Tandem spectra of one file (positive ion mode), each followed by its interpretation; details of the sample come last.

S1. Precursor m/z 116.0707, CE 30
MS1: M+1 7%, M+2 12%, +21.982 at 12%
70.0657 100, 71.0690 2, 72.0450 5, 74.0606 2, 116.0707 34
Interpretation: Ion formula C5H10NO2+; adduct and structure open. Class: Carboxylic acids and derivatives. Confidence 1.00. Retention 675 s.
Fragment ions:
- 116.0707: precursor
- 72.0450: C3H6NO+ loss of C2H4O
- 70.0657: C4H8N+ loss of CH2O2

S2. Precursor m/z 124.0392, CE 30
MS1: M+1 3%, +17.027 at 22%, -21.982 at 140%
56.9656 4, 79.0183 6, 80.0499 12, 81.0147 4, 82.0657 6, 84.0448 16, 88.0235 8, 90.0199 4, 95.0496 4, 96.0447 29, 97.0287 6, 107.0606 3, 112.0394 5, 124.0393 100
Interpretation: Ion formula C6H6NO2+; adduct and structure open. Confidence 1.00. Retention 677 s.
Fragment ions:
- 124.0393: precursor
- 97.0287: C5H5O2+ loss of HCN
- 96.0447: C5H6NO+ loss of CO
- 80.0499: C5H6N+ loss of CO2
- 79.0183: C5H3O+ loss of CH3NO
Ranked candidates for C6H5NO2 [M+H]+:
- nicotinic acid, O=C(O)c1cccnc1: 30%
- not listed: 70%

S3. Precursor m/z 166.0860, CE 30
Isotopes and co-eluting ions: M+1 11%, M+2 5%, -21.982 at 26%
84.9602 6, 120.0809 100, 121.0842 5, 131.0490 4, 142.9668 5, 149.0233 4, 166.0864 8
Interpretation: Ion formula C9H12NO2+; adduct and structure open. Class: Carboxylic acids and derivatives. Confidence 1.00. Retention 682 s.
Fragment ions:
- 166.0864: precursor
- 120.0809: C8H10N+ loss of CH2O2

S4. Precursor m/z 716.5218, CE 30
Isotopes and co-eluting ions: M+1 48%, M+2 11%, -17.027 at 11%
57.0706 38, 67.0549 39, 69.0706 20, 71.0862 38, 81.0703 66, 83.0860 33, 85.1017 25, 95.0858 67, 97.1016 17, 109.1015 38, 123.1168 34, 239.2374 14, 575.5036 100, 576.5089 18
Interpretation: [M+H]+ of PE 34:2, C39H74NO8P (rule-based lipid annotation). Retention 683 s.
Fragment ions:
- 575.5036: C37H67O4+
- 239.2374: C16H31O+
- 123.1168: C9H15+
- 109.1015: C8H13+
- 97.1016: C7H13+
- 95.0858: C7H11+
- 85.1017: C6H13+
- 83.0860: C6H11+
- 81.0703: C6H9+
- 71.0862: C5H11+
- 69.0706: C5H9+
- 67.0549: C5H7+
- 57.0706: C4H9+

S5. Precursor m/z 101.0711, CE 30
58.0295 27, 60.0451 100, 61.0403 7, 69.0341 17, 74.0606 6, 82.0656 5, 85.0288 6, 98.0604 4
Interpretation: Ion formula C4H9N2O+; adduct and structure open. Confidence 0.99. Retention 684 s.
Fragment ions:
- 74.0606: C3H8NO+ loss of HCN
- 60.0451: C2H6NO+ loss of C2H3N
- 58.0295: C2H4NO+ loss of C2H5N

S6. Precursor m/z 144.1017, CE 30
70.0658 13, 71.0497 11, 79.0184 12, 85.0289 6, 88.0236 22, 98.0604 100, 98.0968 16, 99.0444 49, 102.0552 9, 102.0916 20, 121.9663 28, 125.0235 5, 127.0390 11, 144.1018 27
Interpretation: Ion formula C7H14NO2+; adduct and structure open. Confidence 0.99. Retention 686 s.
Fragment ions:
- 144.1018: precursor
- 102.0916: C5H12NO+ loss of C2H2O
- 102.0552: C4H8NO2+ loss of C3H6
- 99.0444: C5H7O2+ loss of C2H7N
- 98.0968: C6H12N+ loss of CH2O2
- 98.0604: C5H8NO+ loss of C2H6O
- 85.0289: C4H5O2+ loss of C3H9N
- 79.0184: C5H3O+ loss of C2H11NO
- 71.0497: C4H7O+ loss of C3H7NO
- 70.0658: C4H8N+ loss of C3H6O2

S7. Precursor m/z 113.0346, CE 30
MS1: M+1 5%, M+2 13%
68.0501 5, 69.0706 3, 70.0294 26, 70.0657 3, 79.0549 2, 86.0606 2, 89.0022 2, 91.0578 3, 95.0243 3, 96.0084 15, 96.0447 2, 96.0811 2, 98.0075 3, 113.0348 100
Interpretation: Ion C4H5N2O2+, likely [M+H]+ of C4H4N2O2; structure open. Confidence 0.94. Retention 687 s.
Fragment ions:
- 113.0348: precursor
- 96.0084: C4H2NO2+ loss of NH3
- 95.0243: C4H3N2O+ loss of H2O
- 70.0294: C3H4NO+ loss of HNCO
Ranked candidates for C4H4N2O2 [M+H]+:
- Uracil, O=c1cc[nH]c(=O)[nH]1: 39%
- not listed: 61%

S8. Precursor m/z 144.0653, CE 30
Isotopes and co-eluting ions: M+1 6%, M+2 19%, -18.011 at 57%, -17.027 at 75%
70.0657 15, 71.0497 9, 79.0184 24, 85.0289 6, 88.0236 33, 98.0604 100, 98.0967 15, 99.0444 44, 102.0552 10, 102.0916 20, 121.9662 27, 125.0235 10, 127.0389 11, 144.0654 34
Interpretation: Ion formula C6H10NO3+; adduct and structure open. Confidence 0.98. Retention 687 s.
Fragment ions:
- 144.0654: precursor
- 127.0389: C6H7O3+ loss of NH3
- 102.0552: C4H8NO2+ loss of C2H2O
- 99.0444: C5H7O2+ loss of CH3NO
- 98.0604: C5H8NO+ loss of CH2O2
- 85.0289: C4H5O2+ loss of C2H5NO
- 79.0184: C5H3O+ loss of CH7NO2
- 71.0497: C4H7O+ loss of C2H3NO2
- 70.0657: C4H8N+ loss of C2H2O3

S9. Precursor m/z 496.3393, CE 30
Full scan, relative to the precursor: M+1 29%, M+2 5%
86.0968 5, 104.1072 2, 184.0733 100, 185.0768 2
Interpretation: LPC 16:0, C24H50NO7P, [M+H]+; lysophosphatidylcholine by its class-specific fragments. The spectrum gives chain length, not branching or attachment site. Retention 690 s.
Fragment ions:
- 184.0733: C5H15NO4P+
- 86.0968: C5H12N+

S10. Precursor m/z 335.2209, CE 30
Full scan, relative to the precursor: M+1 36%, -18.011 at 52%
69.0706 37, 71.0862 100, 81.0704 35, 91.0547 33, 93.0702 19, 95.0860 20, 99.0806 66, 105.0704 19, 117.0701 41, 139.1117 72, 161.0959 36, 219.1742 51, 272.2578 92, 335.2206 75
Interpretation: Ion formula C20H31O4+; adduct and structure open. Confidence 0.97. Retention 691 s.
Fragment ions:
- 335.2206: precursor
- 219.1742: C15H23O+
- 161.0959: C11H13O+
- 139.1117: C9H15O+
- 117.0701: C9H9+
- 105.0704: C8H9+
- 99.0806: C6H11O+
- 95.0860: C7H11+
- 93.0702: C7H9+
- 91.0547: C7H7+
- 81.0704: C6H9+
- 71.0862: C5H11+
- 69.0706: C5H9+

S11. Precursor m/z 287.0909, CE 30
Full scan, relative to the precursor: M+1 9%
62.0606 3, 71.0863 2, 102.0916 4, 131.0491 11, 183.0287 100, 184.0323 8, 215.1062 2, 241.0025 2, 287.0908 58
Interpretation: Ion C16H15O5+, likely [M+H]+ of C16H14O5; structure open. Confidence 0.98. Retention 691 s.
Fragment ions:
- 287.0908: precursor
- 183.0287: C8H7O5+
- 131.0491: C9H7O+

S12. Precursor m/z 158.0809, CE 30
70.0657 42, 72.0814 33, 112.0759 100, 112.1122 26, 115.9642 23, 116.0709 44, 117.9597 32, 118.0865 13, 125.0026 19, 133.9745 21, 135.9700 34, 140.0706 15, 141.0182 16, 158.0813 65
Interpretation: Ion formula C7H12NO3+; adduct and structure open. Class: Carboxylic acids and derivatives. Confidence 1.00. Retention 692 s.
Fragment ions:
- 158.0813: precursor
- 140.0706: C7H10NO2+ loss of H2O
- 116.0709: C5H10NO2+ loss of C2H2O
- 112.0759: C6H10NO+ loss of CH2O2
- 72.0814: C4H10N+ loss of C3H2O3
- 70.0657: C4H8N+ loss of C3H4O3
Ranked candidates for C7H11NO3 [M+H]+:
- N-acetylproline, CC(=O)N1CCCC1C(=O)O: 22%
- not listed: 78%

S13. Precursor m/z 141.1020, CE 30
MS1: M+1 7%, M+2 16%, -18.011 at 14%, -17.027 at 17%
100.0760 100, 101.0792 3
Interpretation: Ion formula C7H13N2O+; adduct and structure open. Confidence 1.00. Retention 698 s.
Fragment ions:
- 100.0760: C5H10NO+ loss of C2H3N

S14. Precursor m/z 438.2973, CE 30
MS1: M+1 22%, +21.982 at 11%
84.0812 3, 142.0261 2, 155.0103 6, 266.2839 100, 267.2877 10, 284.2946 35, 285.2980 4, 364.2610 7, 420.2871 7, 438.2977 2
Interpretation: LPE O-16:1, C21H44NO6P, [M+H]+ (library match). The chain is known only by its carbons and double bonds. Retention 699 s.
Fragment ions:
- 438.2977: precursor
- 420.2871: C21H43NO5P+ loss of H2O
- 364.2610: C18H39NO4P+ loss of C3H6O2
- 284.2946: C18H38NO+
- 266.2839: C18H36N+
- 155.0103: C3H8O5P+
- 142.0261: C2H9NO4P+
- 84.0812: C5H10N+

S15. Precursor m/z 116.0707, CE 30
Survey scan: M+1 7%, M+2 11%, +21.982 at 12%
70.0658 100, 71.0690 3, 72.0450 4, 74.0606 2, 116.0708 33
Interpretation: Ion formula C5H10NO2+; adduct and structure open. Class: Carboxylic acids and derivatives. Confidence 1.00. Retention 699 s.
Fragment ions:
- 116.0708: precursor
- 72.0450: C3H6NO+ loss of C2H4O
- 70.0658: C4H8N+ loss of CH2O2
Ranked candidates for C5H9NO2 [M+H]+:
- Proline, O=C(O)C1CCCN1: 36%
- not listed: 64%

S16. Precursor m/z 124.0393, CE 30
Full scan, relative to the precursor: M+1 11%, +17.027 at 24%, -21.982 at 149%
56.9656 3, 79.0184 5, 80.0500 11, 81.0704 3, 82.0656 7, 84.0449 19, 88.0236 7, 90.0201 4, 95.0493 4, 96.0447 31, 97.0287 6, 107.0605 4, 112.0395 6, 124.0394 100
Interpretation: Ion formula C6H6NO2+; adduct and structure open. Confidence 1.00. Retention 701 s.
Fragment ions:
- 124.0394: precursor
- 97.0287: C5H5O2+ loss of HCN
- 96.0447: C5H6NO+ loss of CO
- 80.0500: C5H6N+ loss of CO2
- 79.0184: C5H3O+ loss of CH3NO
Ranked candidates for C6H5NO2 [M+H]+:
- nicotinic acid, O=C(O)c1cccnc1: 30%
- not listed: 70%

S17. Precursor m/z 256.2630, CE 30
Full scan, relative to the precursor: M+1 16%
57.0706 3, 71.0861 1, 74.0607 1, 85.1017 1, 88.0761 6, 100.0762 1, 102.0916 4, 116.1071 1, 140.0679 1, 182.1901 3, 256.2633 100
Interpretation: Level 3: C16H33NO | [M+H]+ | Palmitamide or isomer | CCCCCCCCCCCCCCCC(N)=O Shorthand FA 16:0 amide. Chain isomers are possible. (Lipids and lipid-like molecules > Fatty Acyls). Retention 704 s.
Fragment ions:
- 256.2633: precursor
- 116.1071: C6H14NO+
- 102.0916: C5H12NO+
- 100.0762: C5H10NO+
- 88.0761: C4H10NO+
- 85.1017: C6H13+
- 74.0607: C3H8NO+
- 71.0861: C5H11+
- 57.0706: C4H9+

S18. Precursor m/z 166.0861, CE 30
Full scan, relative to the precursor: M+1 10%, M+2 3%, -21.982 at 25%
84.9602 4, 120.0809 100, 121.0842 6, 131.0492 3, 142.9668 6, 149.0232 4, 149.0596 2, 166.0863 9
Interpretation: Ion formula C9H12NO2+; adduct and structure open. Confidence 1.00. Retention 707 s.
Fragment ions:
- 166.0863: precursor
- 120.0809: C8H10N+ loss of CH2O2

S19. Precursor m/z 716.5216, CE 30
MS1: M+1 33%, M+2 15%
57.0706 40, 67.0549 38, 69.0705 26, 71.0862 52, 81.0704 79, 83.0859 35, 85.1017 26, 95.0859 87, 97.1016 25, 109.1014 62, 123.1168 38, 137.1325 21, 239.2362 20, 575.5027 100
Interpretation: Fragments are those of a phosphatidylethanolamine. Mass fits PE 34:2, C39H74NO8P, as [M+H]+. Retention 707 s.
Fragment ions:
- 575.5027: C37H67O4+
- 239.2362: C16H31O+
- 137.1325: C10H17+
- 123.1168: C9H15+
- 109.1014: C8H13+
- 97.1016: C7H13+
- 95.0859: C7H11+
- 85.1017: C6H13+
- 83.0859: C6H11+
- 81.0704: C6H9+
- 71.0862: C5H11+
- 69.0705: C5H9+
- 67.0549: C5H7+
- 57.0706: C4H9+

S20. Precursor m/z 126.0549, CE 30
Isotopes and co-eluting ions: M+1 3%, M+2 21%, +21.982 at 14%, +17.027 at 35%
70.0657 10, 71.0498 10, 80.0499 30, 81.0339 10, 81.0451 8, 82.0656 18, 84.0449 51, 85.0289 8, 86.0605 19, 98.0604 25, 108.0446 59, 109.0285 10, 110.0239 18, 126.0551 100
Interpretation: Ion C6H8NO2+, likely [M+H]+ of C6H7NO2; structure open. Confidence 0.79. Retention 707 s.
Fragment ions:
- 126.0551: precursor
- 110.0239: C5H4NO2+ loss of CH4
- 109.0285: C6H5O2+ loss of NH3
- 108.0446: C6H6NO+ loss of H2O
- 98.0604: C5H8NO+ loss of CO
- 85.0289: C4H5O2+ loss of C2H3N
- 84.0449: C4H6NO+ loss of C2H2O
- 82.0656: C5H8N+ loss of CO2
- 81.0339: C5H5O+ loss of CH3NO
- 80.0499: C5H6N+ loss of CH2O2
- 71.0498: C4H7O+ loss of C2HNO
- 70.0657: C4H8N+ loss of C2O2

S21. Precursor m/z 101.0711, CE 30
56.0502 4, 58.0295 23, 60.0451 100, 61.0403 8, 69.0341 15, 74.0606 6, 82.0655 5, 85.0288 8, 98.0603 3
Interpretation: Ion formula C4H9N2O+; adduct and structure open. Confidence 0.99. Retention 708 s.
Fragment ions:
- 74.0606: C3H8NO+ loss of HCN
- 60.0451: C2H6NO+ loss of C2H3N
- 58.0295: C2H4NO+ loss of C2H5N

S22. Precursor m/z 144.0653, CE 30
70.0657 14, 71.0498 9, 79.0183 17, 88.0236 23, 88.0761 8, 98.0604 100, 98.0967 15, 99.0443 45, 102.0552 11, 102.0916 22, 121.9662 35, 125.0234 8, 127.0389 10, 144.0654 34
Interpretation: Ion formula C6H10NO3+; adduct and structure open. Confidence 0.98. Retention 711 s.
Fragment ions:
- 144.0654: precursor
- 127.0389: C6H7O3+ loss of NH3
- 102.0552: C4H8NO2+ loss of C2H2O
- 99.0443: C5H7O2+ loss of CH3NO
- 98.0604: C5H8NO+ loss of CH2O2
- 88.0761: C4H10NO+ loss of C2O2
- 79.0183: C5H3O+ loss of CH7NO2
- 71.0498: C4H7O+ loss of C2H3NO2
- 70.0657: C4H8N+ loss of C2H2O3

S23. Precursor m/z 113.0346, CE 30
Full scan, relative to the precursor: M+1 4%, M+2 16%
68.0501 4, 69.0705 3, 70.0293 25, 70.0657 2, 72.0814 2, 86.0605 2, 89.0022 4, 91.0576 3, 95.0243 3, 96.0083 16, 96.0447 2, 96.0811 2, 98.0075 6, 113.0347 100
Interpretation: Ion C4H5N2O2+, likely [M+H]+ of C4H4N2O2; structure open. Confidence 0.90. Retention 712 s.
Fragment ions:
- 113.0347: precursor
- 96.0083: C4H2NO2+ loss of NH3
- 95.0243: C4H3N2O+ loss of H2O
- 70.0293: C3H4NO+ loss of HNCO
Ranked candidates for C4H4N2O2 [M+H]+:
- Uracil, O=c1cc[nH]c(=O)[nH]1: 32%
- not listed: 68%

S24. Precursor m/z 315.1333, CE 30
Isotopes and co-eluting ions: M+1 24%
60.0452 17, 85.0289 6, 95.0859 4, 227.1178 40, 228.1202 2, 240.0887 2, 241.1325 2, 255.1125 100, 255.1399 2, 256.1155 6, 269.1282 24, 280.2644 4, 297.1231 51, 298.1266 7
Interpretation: Ion C17H19N2O4+, likely [M+H]+ of C17H18N2O4; structure open. Confidence 0.97. Retention 712 s.
Fragment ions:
- 297.1231: C17H17N2O3+ loss of H2O
- 269.1282: C16H17N2O2+ loss of CH2O2
- 255.1125: C15H15N2O2+ loss of C2H4O2
- 227.1178: C14H15N2O+ loss of C3H4O3
- 95.0859: C7H11+
- 85.0289: C4H5O2+
- 60.0452: C2H6NO+

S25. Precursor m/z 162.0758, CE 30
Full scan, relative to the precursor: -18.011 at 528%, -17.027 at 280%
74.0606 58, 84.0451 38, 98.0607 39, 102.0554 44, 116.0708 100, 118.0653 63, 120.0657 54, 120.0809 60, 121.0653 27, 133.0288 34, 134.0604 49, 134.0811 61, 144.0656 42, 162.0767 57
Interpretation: Ion C6H12NO4+, likely [M+H]+ of C6H11NO4; structure open. Class: Carboxylic acids and derivatives. Confidence 0.92. Retention 713 s.
Fragment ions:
- 162.0767: precursor
- 144.0656: C6H10NO3+ loss of H2O
- 134.0811: C5H12NO3+ loss of CO
- 120.0657: C4H10NO3+ loss of C2H2O
- 116.0708: C5H10NO2+ loss of CH2O2
- 102.0554: C4H8NO2+ loss of C2H4O2
- 98.0607: C5H8NO+ loss of CH2O2 + H2O
- 84.0451: C4H6NO+ loss of C2H6O3
- 74.0606: C3H8NO+ loss of C3H4O3

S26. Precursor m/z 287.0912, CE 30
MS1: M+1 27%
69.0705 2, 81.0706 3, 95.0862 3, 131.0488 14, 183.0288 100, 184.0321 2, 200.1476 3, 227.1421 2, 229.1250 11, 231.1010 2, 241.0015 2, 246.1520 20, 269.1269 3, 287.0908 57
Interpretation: Ion C16H15O5+, likely [M+H]+ of C16H14O5; structure open. Confidence 0.96. Retention 716 s.
Fragment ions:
- 287.0908: precursor
- 183.0288: C8H7O5+
- 131.0488: C9H7O+

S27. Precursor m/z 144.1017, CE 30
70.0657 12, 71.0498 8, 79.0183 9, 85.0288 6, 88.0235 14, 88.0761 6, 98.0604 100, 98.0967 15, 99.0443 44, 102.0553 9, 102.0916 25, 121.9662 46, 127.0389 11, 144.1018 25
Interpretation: Ion formula C7H14NO2+; adduct and structure open. May be an in-source fragment. Confidence 0.96. Retention 720 s.
Fragment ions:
- 144.1018: precursor
- 102.0916: C5H12NO+ loss of C2H2O
- 102.0553: C4H8NO2+ loss of C3H6
- 99.0443: C5H7O2+ loss of C2H7N
- 98.0967: C6H12N+ loss of CH2O2
- 98.0604: C5H8NO+ loss of C2H6O
- 88.0761: C4H10NO+ loss of C3H4O
- 85.0288: C4H5O2+ loss of C3H9N
- 79.0183: C5H3O+ loss of C2H11NO
- 71.0498: C4H7O+ loss of C3H7NO
- 70.0657: C4H8N+ loss of C3H6O2

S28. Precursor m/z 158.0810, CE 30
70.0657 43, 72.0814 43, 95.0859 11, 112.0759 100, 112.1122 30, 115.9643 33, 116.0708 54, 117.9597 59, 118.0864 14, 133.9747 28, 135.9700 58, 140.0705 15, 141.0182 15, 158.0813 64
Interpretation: Ion formula C7H12NO3+; adduct and structure open. Class: Carboxylic acids and derivatives. Confidence 1.00. Retention 721 s.
Fragment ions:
- 158.0813: precursor
- 140.0705: C7H10NO2+ loss of H2O
- 116.0708: C5H10NO2+ loss of C2H2O
- 112.0759: C6H10NO+ loss of CH2O2
- 72.0814: C4H10N+ loss of C3H2O3
- 70.0657: C4H8N+ loss of C3H4O3
Ranked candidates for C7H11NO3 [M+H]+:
- N-acetylproline, CC(=O)N1CCCC1C(=O)O: 16%
- Paramethadione, CCC1(C)OC(=O)N(C)C1=O: 5%
- not listed: 79%

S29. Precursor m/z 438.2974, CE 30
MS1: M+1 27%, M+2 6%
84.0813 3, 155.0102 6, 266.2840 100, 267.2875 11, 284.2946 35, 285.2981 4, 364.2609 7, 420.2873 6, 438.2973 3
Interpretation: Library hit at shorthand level: LPE O-16:1 | C21H44NO6P | [M+H]+. The chain is known only by its carbons and double bonds. (ether lysophosphatidylethanolamine). Retention 723 s.
Fragment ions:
- 438.2973: precursor
- 420.2873: C21H43NO5P+ loss of H2O
- 364.2609: C18H39NO4P+ loss of C3H6O2
- 284.2946: C18H38NO+
- 266.2840: C18H36N+
- 155.0102: C3H8O5P+
- 84.0813: C5H10N+

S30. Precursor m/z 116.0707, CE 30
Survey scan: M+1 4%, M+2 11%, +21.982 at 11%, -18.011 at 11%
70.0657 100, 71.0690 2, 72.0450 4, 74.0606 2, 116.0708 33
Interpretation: Ion formula C5H10NO2+; adduct and structure open. Confidence 0.99. Retention 723 s.
Fragment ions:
- 116.0708: precursor
- 70.0657: C4H8N+ loss of CH2O2
Ranked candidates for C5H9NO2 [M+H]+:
- Proline, O=C(O)C1CCCN1: 18%
- not listed: 82%

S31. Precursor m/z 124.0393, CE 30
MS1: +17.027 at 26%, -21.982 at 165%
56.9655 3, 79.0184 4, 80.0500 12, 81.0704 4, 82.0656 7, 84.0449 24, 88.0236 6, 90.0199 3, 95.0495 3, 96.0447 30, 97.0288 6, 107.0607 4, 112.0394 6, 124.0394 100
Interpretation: Ion formula C6H6NO2+; adduct and structure open. Confidence 1.00. Retention 727 s.
Fragment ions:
- 124.0394: precursor
- 97.0288: C5H5O2+ loss of HCN
- 96.0447: C5H6NO+ loss of CO
- 80.0500: C5H6N+ loss of CO2
- 79.0184: C5H3O+ loss of CH3NO
Ranked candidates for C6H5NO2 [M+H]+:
- nicotinic acid, O=C(O)c1cccnc1: 30%
- not listed: 70%

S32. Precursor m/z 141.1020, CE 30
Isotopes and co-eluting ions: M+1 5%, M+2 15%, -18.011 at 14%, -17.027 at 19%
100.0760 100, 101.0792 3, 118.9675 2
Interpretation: Ion formula C7H13N2O+; adduct and structure open. Confidence 1.00. Retention 727 s.
Fragment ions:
- 100.0760: C5H10NO+ loss of C2H3N

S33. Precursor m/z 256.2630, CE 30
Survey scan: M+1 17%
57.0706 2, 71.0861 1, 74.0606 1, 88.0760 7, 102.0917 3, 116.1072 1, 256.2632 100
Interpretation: Neutral formula C16H33NO ([M+H]+); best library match Palmitamide, SMILES CCCCCCCCCCCCCCCC(N)=O. Chain isomers are possible. Retention 728 s.
Fragment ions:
- 256.2632: precursor
- 116.1072: C6H14NO+
- 102.0917: C5H12NO+
- 88.0760: C4H10NO+
- 74.0606: C3H8NO+
- 71.0861: C5H11+
- 57.0706: C4H9+

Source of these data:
Sample origin: Mus musculus
MS platform: Thermo Q Exactive Orbitrap
This injection: method: positive mode; treatment: unilateral ischemia-reperfusion (UIR); material: kidney; time: day 21 after surgery; strain: C57BL/6
Project: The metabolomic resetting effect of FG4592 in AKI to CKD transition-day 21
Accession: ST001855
